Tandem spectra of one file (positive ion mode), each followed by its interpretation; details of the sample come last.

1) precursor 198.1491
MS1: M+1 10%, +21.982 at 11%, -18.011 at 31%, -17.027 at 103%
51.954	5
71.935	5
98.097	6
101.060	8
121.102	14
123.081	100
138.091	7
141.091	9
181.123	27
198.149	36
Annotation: Composition C11H20NO2+; not identified further. (p = 1.00). It comes off at 3.4 min. Collision energy 30.
Peaks: 198.149 C11H20NO2+ (precursor) | 181.123 C11H17O2+ (loss of NH3) | 141.091 C8H13O2+ (loss of C3H7N) | 138.091 C8H12NO+ (loss of C3H8O) | 123.081 C8H11O+ (loss of C3H9NO) | 121.102 C9H13+ (loss of C2H7NO2) | 101.060 C5H9O2+ (loss of C6H11N) | 98.097 C6H12N+

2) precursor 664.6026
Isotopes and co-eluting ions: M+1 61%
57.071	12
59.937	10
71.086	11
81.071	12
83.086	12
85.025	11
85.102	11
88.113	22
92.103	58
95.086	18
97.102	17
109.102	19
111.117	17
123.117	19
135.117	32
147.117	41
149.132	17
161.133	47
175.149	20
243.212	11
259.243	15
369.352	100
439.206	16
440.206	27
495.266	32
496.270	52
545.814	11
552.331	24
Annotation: Composition C45H78NO2+; not identified further. Likely class: Steroids and steroid derivatives. (p = 1.00). It comes off at 3.6 min. Collision energy 30.
Peaks: 369.352 C27H45+ | 259.243 C19H31+ | 243.212 C18H27+ | 175.149 C13H19+ | 161.133 C12H17+ | 147.117 C11H15+ | 135.117 C10H15+ | 123.117 C9H15+ | 111.117 C8H15+ | 109.102 C8H13+ | 97.102 C7H13+ | 95.086 C7H11+ | 85.102 C6H13+ | 83.086 C6H11+ | 81.071 C6H9+ | 71.086 C5H11+ | 57.071 C4H9+

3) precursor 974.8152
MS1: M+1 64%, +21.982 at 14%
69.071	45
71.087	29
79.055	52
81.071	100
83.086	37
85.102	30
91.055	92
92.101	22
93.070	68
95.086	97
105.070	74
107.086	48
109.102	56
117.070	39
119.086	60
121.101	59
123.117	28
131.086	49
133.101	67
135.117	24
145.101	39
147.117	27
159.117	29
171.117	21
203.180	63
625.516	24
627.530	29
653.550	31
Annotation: Composition C61H109NNaO6+; not identified further. Another ion of the same compound would help confirm this. (p = 0.90). It comes off at 3.6 min. Collision energy 30.
Peaks: 653.550 C41H74NaO4+ | 203.180 C15H23+ | 171.117 C13H15+ | 159.117 C12H15+ | 145.101 C11H13+ | 135.117 C10H15+ | 133.101 C10H13+ | 131.086 C10H11+ | 123.117 C9H15+ | 121.101 C9H13+ | 119.086 C9H11+ | 117.070 C9H9+ | 109.102 C8H13+ | 107.086 C8H11+ | 105.070 C8H9+ | 95.086 C7H11+ | 93.070 C7H9+ | 91.055 C7H7+ | 85.102 C6H13+ | 83.086 C6H11+ | 81.071 C6H9+ | 79.055 C6H7+ | 71.087 C5H11+ | 69.071 C5H9+

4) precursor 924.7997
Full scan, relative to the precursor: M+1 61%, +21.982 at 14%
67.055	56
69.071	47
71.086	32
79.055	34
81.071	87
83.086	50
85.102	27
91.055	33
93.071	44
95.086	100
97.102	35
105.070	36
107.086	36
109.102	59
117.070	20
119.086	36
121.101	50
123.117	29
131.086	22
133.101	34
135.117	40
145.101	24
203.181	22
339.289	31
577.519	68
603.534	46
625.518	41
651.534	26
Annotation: Level 3: TG 56:6 | C59H102O6 | [M+NH4]+. It comes off at 3.6 min. Collision energy 30.
Peaks: 203.181 C15H23+ | 145.101 C11H13+ | 135.117 C10H15+ | 133.101 C10H13+ | 131.086 C10H11+ | 123.117 C9H15+ | 121.101 C9H13+ | 119.086 C9H11+ | 117.070 C9H9+ | 109.102 C8H13+ | 107.086 C8H11+ | 105.070 C8H9+ | 97.102 C7H13+ | 95.086 C7H11+ | 93.071 C7H9+ | 91.055 C7H7+ | 85.102 C6H13+ | 83.086 C6H11+ | 81.071 C6H9+ | 79.055 C6H7+ | 71.086 C5H11+ | 69.071 C5H9+ | 67.055 C5H7+

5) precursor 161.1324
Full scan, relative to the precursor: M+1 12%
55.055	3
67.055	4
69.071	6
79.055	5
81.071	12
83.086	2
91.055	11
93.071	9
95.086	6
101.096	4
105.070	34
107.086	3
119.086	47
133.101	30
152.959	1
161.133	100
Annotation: Composition C12H17+; not identified further. (p = 0.99). It comes off at 3.6 min. Collision energy 30.
Peaks: 161.133 C12H17+ (precursor) | 133.101 C10H13+ (loss of C2H4) | 119.086 C9H11+ (loss of C3H6) | 107.086 C8H11+ (loss of C4H6) | 105.070 C8H9+ (loss of C4H8) | 95.086 C7H11+ (loss of C5H6) | 93.071 C7H9+ (loss of C5H8) | 91.055 C7H7+ (loss of C5H10) | 83.086 C6H11+ (loss of C6H6) | 81.071 C6H9+ (loss of C6H8) | 79.055 C6H7+ (loss of C6H10) | 69.071 C5H9+ (loss of C7H8) | 67.055 C5H7+ (loss of C7H10) | 55.055 C4H7+

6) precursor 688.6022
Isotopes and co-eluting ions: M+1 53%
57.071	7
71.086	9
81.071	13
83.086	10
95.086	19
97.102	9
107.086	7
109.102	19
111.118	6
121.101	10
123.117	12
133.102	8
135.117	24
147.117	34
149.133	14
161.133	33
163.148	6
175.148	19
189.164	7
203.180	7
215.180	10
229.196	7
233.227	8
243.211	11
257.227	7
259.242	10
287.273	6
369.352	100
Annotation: [M+NH4]+ of CE 20:5, C47H74O2 (rule-based lipid annotation). It comes off at 3.5 min. Collision energy 30.
Peaks: 369.352 C27H45+ | 257.227 C19H29+ | 243.211 C18H27+ | 233.227 C17H29+ | 229.196 C17H25+ | 215.180 C16H23+ | 203.180 C15H23+ | 189.164 C14H21+ | 175.148 C13H19+ | 163.148 C12H19+ | 161.133 C12H17+ | 149.133 C11H17+ | 147.117 C11H15+ | 135.117 C10H15+ | 133.102 C10H13+ | 123.117 C9H15+ | 121.101 C9H13+ | 111.118 C8H15+ | 109.102 C8H13+ | 107.086 C8H11+ | 97.102 C7H13+ | 95.086 C7H11+ | 83.086 C6H11+ | 81.071 C6H9+ | 71.086 C5H11+ | 57.071 C4H9+

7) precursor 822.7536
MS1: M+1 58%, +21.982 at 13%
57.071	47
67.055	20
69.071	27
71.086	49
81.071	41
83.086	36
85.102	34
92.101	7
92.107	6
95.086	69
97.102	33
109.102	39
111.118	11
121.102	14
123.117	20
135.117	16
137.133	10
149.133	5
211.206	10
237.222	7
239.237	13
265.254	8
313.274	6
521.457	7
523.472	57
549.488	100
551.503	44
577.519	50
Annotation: Level 3: TG 48:1 | C51H96O6 | [M+NH4]+. Sum composition; the individual chains are not resolved. It comes off at 3.6 min. Collision energy 30.
Peaks: 313.274 C19H37O3+ | 265.254 C18H33O+ | 239.237 C16H31O+ | 237.222 C16H29O+ | 211.206 C14H27O+ | 149.133 C11H17+ | 137.133 C10H17+ | 135.117 C10H15+ | 123.117 C9H15+ | 121.102 C9H13+ | 111.118 C8H15+ | 109.102 C8H13+ | 97.102 C7H13+ | 95.086 C7H11+ | 85.102 C6H13+ | 83.086 C6H11+ | 81.071 C6H9+ | 71.086 C5H11+ | 69.071 C5H9+ | 67.055 C5H7+ | 57.071 C4H9+

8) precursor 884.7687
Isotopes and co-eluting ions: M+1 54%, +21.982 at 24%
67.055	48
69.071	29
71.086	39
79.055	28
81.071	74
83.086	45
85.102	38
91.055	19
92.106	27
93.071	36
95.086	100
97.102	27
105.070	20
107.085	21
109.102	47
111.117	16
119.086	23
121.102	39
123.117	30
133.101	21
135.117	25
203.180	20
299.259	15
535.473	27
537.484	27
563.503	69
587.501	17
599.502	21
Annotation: Ion formula probably C56H102NO6+. It comes off at 3.5 min. Collision energy 30.
Peaks: 535.473 C34H63O4+ | 299.259 C18H35O3+ | 203.180 C15H23+ | 135.117 C10H15+ | 133.101 C10H13+ | 123.117 C9H15+ | 121.102 C9H13+ | 119.086 C9H11+ | 111.117 C8H15+ | 109.102 C8H13+ | 107.085 C8H11+ | 105.070 C8H9+ | 97.102 C7H13+ | 95.086 C7H11+ | 93.071 C7H9+ | 91.055 C7H7+ | 85.102 C6H13+ | 83.086 C6H11+ | 81.071 C6H9+ | 79.055 C6H7+ | 71.086 C5H11+ | 69.071 C5H9+ | 67.055 C5H7+

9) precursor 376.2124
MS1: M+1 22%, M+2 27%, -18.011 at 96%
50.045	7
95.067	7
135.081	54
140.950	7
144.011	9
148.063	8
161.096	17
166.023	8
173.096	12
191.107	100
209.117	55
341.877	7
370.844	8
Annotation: Composition C21H30NO5+; not identified further. Another ion of the same compound would help confirm this. (p = 0.96). It comes off at 3.4 min. Collision energy 30.
Peaks: 191.107 C12H15O2+ | 161.096 C11H13O+ | 135.081 C9H11O+

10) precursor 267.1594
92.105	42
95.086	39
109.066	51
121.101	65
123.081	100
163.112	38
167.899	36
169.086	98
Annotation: Composition C15H23O4+; not identified further. (p = 1.00). It comes off at 3.4 min. Collision energy 30.
Peaks: 169.086 C9H13O3+ (loss of C6H10O) | 163.112 C11H15O+ | 123.081 C8H11O+ | 121.101 C9H13+ | 109.066 C7H9O+ | 95.086 C7H11+

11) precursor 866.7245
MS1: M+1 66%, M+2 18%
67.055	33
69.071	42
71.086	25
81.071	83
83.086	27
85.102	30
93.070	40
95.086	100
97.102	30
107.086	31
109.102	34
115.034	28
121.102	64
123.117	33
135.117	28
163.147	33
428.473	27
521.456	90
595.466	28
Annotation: Composition C55H96NO6+; not identified further. Likely class: Glycerolipids. (p = 1.00). It comes off at 3.5 min. Collision energy 30.
Peaks: 595.466 C38H61NO4+• | 123.117 C9H15+ | 121.102 C9H13+ | 109.102 C8H13+ | 107.086 C8H11+ | 97.102 C7H13+ | 95.086 C7H11+ | 93.070 C7H9+ | 85.102 C6H13+ | 83.086 C6H11+ | 81.071 C6H9+ | 71.086 C5H11+ | 69.071 C5H9+ | 67.055 C5H7+

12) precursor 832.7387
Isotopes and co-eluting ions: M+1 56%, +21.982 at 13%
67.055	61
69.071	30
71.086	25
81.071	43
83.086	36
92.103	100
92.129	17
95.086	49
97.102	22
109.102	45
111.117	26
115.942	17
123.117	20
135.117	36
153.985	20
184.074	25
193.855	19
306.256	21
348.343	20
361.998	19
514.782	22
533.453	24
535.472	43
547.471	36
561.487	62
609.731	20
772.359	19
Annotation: Lipid: TG 49:3 (C52H94O6, [M+NH4]+). It comes off at 3.5 min. Collision energy 30.
Peaks: 535.472 C34H63O4+ | 306.256 C20H34O2+• | 135.117 C10H15+ | 123.117 C9H15+ | 111.117 C8H15+ | 109.102 C8H13+ | 97.102 C7H13+ | 95.086 C7H11+ | 83.086 C6H11+ | 81.071 C6H9+ | 71.086 C5H11+ | 69.071 C5H9+ | 67.055 C5H7+

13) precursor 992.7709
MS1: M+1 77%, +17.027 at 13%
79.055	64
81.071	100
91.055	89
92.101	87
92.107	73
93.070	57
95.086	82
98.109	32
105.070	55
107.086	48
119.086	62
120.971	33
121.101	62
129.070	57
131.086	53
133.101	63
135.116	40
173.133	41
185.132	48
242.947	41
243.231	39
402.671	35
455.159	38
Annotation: Composition C63H103NNaO6+; not identified further. Another ion of the same compound would help confirm this. (p = 0.97). It comes off at 3.5 min. Collision energy 30.
Peaks: 173.133 C13H17+ | 133.101 C10H13+ | 131.086 C10H11+ | 129.070 C10H9+ | 121.101 C9H13+ | 119.086 C9H11+ | 107.086 C8H11+ | 105.070 C8H9+ | 95.086 C7H11+ | 93.070 C7H9+ | 91.055 C7H7+ | 81.071 C6H9+ | 79.055 C6H7+

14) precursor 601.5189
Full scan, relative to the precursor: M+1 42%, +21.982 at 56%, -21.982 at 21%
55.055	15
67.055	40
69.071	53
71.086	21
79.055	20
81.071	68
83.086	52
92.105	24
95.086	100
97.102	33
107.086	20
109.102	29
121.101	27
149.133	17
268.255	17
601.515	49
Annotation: Composition C39H69O4+; not identified further. Likely class: Glycerolipids. (p = 0.99). It comes off at 3.6 min. Collision energy 30.
Peaks: 601.515 C39H69O4+ (precursor) | 149.133 C11H17+ | 121.101 C9H13+ | 109.102 C8H13+ | 107.086 C8H11+ | 97.102 C7H13+ | 95.086 C7H11+ | 83.086 C6H11+ | 81.071 C6H9+ | 79.055 C6H7+ | 71.086 C5H11+ | 69.071 C5H9+ | 67.055 C5H7+ | 55.055 C4H7+

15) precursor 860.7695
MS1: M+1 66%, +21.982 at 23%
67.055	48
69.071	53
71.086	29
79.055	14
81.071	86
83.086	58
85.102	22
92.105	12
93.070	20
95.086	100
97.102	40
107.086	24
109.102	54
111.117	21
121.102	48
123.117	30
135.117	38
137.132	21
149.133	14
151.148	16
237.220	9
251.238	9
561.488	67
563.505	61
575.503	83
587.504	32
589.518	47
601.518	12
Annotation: Level 3: TG 51:3 | C54H98O6 | [M+NH4]+. It comes off at 3.6 min. Collision energy 30.
Peaks: 587.504 C38H67O4+ | 563.505 C36H67O4+ | 251.238 C17H31O+ | 149.133 C11H17+ | 137.132 C10H17+ | 135.117 C10H15+ | 123.117 C9H15+ | 121.102 C9H13+ | 111.117 C8H15+ | 109.102 C8H13+ | 107.086 C8H11+ | 97.102 C7H13+ | 95.086 C7H11+ | 93.070 C7H9+ | 85.102 C6H13+ | 83.086 C6H11+ | 81.071 C6H9+ | 79.055 C6H7+ | 71.086 C5H11+ | 69.071 C5H9+ | 67.055 C5H7+

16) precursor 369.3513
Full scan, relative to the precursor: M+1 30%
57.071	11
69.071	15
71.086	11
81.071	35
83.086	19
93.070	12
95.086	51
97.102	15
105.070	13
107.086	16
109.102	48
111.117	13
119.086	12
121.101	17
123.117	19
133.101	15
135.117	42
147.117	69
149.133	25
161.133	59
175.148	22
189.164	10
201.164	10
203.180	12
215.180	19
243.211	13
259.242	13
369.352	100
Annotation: Composition C27H45+; not identified further. Likely class: Steroids and steroid derivatives. Possibly formed in the source. (p = 1.00). It comes off at 3.6 min. Collision energy 30.
Peaks: 369.352 C27H45+ (precursor) | 243.211 C18H27+ | 215.180 C16H23+ | 203.180 C15H23+ | 189.164 C14H21+ | 175.148 C13H19+ | 161.133 C12H17+ | 149.133 C11H17+ | 147.117 C11H15+ | 135.117 C10H15+ | 133.101 C10H13+ | 123.117 C9H15+ | 121.101 C9H13+ | 119.086 C9H11+ | 111.117 C8H15+ | 109.102 C8H13+ | 107.086 C8H11+ | 105.070 C8H9+ | 97.102 C7H13+ | 95.086 C7H11+ | 93.070 C7H9+ | 83.086 C6H11+ | 81.071 C6H9+ | 71.086 C5H11+ | 69.071 C5H9+ | 57.071 C4H9+

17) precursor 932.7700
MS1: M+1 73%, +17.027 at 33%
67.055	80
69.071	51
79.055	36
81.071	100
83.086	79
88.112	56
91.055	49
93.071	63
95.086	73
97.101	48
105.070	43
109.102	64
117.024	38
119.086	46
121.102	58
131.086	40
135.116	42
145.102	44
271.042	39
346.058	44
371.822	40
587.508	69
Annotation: Composition C60H102NO6+; not identified further. Likely class: Glycerolipids. (p = 0.94). It comes off at 3.5 min. Collision energy 30.
Peaks: 587.508 C38H67O4+ | 145.102 C11H13+ | 131.086 C10H11+ | 121.102 C9H13+ | 119.086 C9H11+ | 109.102 C8H13+ | 105.070 C8H9+ | 97.101 C7H13+ | 95.086 C7H11+ | 93.071 C7H9+ | 91.055 C7H7+ | 83.086 C6H11+ | 81.071 C6H9+ | 79.055 C6H7+ | 69.071 C5H9+ | 67.055 C5H7+

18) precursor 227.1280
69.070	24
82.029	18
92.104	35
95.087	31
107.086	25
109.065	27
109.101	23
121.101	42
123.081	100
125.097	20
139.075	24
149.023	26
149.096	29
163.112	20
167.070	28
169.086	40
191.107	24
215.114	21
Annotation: Ion C12H19O4+, likely [M+H]+ of C12H18O4; structure open. (p = 0.93). It comes off at 3.4 min. Collision energy 30.
Peaks: 191.107 C12H15O2+ (loss of 2 H2O) | 169.086 C9H13O3+ (loss of C3H6O) | 163.112 C11H15O+ (loss of CH2O2 + H2O) | 149.096 C10H13O+ (loss of C2H6O3) | 139.075 C8H11O2+ (loss of C4H8O2) | 125.097 C8H13O+ | 123.081 C8H11O+ | 121.101 C9H13+ | 109.101 C8H13+ | 109.065 C7H9O+ | 107.086 C8H11+ | 95.087 C7H11+ | 69.070 C5H9+

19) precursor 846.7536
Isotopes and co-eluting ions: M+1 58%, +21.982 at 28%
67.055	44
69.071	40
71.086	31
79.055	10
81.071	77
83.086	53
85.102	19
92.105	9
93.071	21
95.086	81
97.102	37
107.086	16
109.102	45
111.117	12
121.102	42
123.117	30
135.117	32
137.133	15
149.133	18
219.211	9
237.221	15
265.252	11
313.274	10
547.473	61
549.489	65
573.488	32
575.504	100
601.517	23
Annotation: Lipid: TG 50:3 (C53H96O6, [M+NH4]+). It comes off at 3.5 min. Collision energy 30.
Peaks: 575.504 C37H67O4+ | 549.489 C35H65O4+ | 547.473 C35H63O4+ | 219.211 C16H27+ | 149.133 C11H17+ | 137.133 C10H17+ | 135.117 C10H15+ | 123.117 C9H15+ | 121.102 C9H13+ | 111.117 C8H15+ | 109.102 C8H13+ | 107.086 C8H11+ | 97.102 C7H13+ | 95.086 C7H11+ | 93.071 C7H9+ | 85.102 C6H13+ | 83.086 C6H11+ | 81.071 C6H9+ | 79.055 C6H7+ | 71.086 C5H11+ | 69.071 C5H9+ | 67.055 C5H7+

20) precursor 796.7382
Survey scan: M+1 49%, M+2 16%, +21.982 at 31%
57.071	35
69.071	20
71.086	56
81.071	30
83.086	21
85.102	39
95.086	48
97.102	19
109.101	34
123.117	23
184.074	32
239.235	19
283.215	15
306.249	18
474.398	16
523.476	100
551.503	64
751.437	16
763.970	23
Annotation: Level 3: TG 46:0 | C49H94O6 | [M+NH4]+. It comes off at 3.6 min. Collision energy 30.
Peaks: 523.476 C33H63O4+ | 123.117 C9H15+ | 109.101 C8H13+ | 97.102 C7H13+ | 95.086 C7H11+ | 85.102 C6H13+ | 83.086 C6H11+ | 81.071 C6H9+ | 71.086 C5H11+ | 69.071 C5H9+ | 57.071 C4H9+

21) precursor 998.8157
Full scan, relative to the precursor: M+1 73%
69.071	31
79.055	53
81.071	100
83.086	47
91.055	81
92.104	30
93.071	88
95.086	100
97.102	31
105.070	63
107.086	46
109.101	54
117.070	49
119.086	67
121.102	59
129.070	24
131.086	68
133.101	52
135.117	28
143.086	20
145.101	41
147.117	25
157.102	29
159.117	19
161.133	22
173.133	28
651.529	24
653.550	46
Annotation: Composition C65H108NO6+; not identified further. Likely class: Glycerolipids. (p = 0.99). It comes off at 3.6 min. Collision energy 30.
Peaks: 651.529 C42H69NO4+• | 173.133 C13H17+ | 161.133 C12H17+ | 159.117 C12H15+ | 157.102 C12H13+ | 147.117 C11H15+ | 145.101 C11H13+ | 143.086 C11H11+ | 135.117 C10H15+ | 133.101 C10H13+ | 131.086 C10H11+ | 129.070 C10H9+ | 121.102 C9H13+ | 119.086 C9H11+ | 117.070 C9H9+ | 109.101 C8H13+ | 107.086 C8H11+ | 105.070 C8H9+ | 97.102 C7H13+ | 95.086 C7H11+ | 93.071 C7H9+ | 91.055 C7H7+ | 83.086 C6H11+ | 81.071 C6H9+ | 79.055 C6H7+ | 69.071 C5H9+

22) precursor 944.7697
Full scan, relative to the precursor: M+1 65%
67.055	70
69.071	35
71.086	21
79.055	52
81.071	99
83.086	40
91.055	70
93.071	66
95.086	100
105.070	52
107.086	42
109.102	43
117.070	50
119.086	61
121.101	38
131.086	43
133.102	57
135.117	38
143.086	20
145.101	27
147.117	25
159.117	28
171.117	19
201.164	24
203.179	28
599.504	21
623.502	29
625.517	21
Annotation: Ion C61H102NO6+, likely [M+NH4]+ of C61H98O6; structure open. Likely class: Glycerolipids. (p = 0.96). It comes off at 3.5 min. Collision energy 30.
Peaks: 599.504 C39H67O4+ | 201.164 C15H21+ | 171.117 C13H15+ | 159.117 C12H15+ | 147.117 C11H15+ | 145.101 C11H13+ | 143.086 C11H11+ | 135.117 C10H15+ | 133.102 C10H13+ | 131.086 C10H11+ | 121.101 C9H13+ | 119.086 C9H11+ | 117.070 C9H9+ | 109.102 C8H13+ | 107.086 C8H11+ | 105.070 C8H9+ | 95.086 C7H11+ | 93.071 C7H9+ | 91.055 C7H7+ | 83.086 C6H11+ | 81.071 C6H9+ | 79.055 C6H7+ | 71.086 C5H11+ | 69.071 C5H9+ | 67.055 C5H7+

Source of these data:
Species: Homo sapiens
Acquired on: Thermo Q Exactive Orbitrap
This injection: method: positive ion mode, C18 reversed phase; extract: methanol; material: melanoma cells; strain: A375; chromatography: Reversed phase; Phenomenex Kinetex C18 (30 x 2.1mm,1.7 um)
Title: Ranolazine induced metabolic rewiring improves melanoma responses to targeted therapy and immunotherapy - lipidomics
